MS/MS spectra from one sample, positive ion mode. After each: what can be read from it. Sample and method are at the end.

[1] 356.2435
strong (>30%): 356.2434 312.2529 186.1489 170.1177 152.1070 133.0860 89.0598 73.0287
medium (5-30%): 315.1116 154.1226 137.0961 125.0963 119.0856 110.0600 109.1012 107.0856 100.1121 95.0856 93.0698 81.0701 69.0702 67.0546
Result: C19H34NO5+; most likely C19H33NO5 as [M+H]+. No structure assigned. Retention time: 3.9 min.
Peak formulas, by exact mass: 356.2434 precursor; 312.2529 C18H34NO3+; 186.1489 C10H20NO2+; 170.1177 C9H16NO2+; 154.1226 C9H16NO+; 152.1070 C9H14NO+; 137.0961 C9H13O+; 125.0963 C8H13O+; 119.0856 C9H11+; 110.0600 C6H8NO+; 109.1012 C8H13+; 107.0856 C8H11+; 100.1121 C6H14N+; 95.0856 C7H11+; 93.0698 C7H9+; 81.0701 C6H9+; 73.0287 C3H5O2+; 69.0702 C5H9+; 67.0546 C5H7+

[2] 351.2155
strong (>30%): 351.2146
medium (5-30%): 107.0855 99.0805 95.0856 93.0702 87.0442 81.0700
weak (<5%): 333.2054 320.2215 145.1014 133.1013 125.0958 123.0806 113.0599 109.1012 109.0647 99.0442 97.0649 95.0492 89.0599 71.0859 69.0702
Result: Tentative composition C20H31O5+. Retention time: 4.0 min.
Peak formulas, by exact mass: 351.2146 precursor; 333.2054 C20H29O4+; 145.1014 C11H13+; 133.1013 C10H13+; 125.0958 C8H13O+; 123.0806 C8H11O+; 113.0599 C6H9O2+; 109.1012 C8H13+; 109.0647 C7H9O+; 107.0855 C8H11+; 99.0805 C6H11O+; 99.0442 C5H7O2+; 97.0649 C6H9O+; 95.0856 C7H11+; 95.0492 C6H7O+; 93.0702 C7H9+; 87.0442 C4H7O2+; 81.0700 C6H9+; 71.0859 C5H11+; 69.0702 C5H9+

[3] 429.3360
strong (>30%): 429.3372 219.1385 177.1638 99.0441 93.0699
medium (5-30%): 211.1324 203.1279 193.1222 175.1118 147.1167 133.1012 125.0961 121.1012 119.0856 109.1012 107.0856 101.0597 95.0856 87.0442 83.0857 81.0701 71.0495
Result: Ion formula C28H45O3+; adduct and structure open. Retention time: 4.0 min.
Peak formulas, by exact mass: 429.3372 precursor; 219.1385 C14H19O2+; 211.1324 C12H19O3+; 193.1222 C12H17O2+; 177.1638 C13H21+; 175.1118 C12H15O+; 147.1167 C11H15+; 133.1012 C10H13+; 125.0961 C8H13O+; 121.1012 C9H13+; 119.0856 C9H11+; 109.1012 C8H13+; 107.0856 C8H11+; 101.0597 C5H9O2+; 99.0441 C5H7O2+; 95.0856 C7H11+; 93.0699 C7H9+; 87.0442 C4H7O2+; 83.0857 C6H11+; 81.0701 C6H9+; 71.0495 C4H7O+

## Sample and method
Source given for the study: environmental samples
MS platform: Q Exactive
Preparation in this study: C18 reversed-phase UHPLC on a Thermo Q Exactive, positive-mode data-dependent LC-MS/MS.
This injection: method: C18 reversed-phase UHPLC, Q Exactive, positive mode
Project: EMP 500 Metabolomics
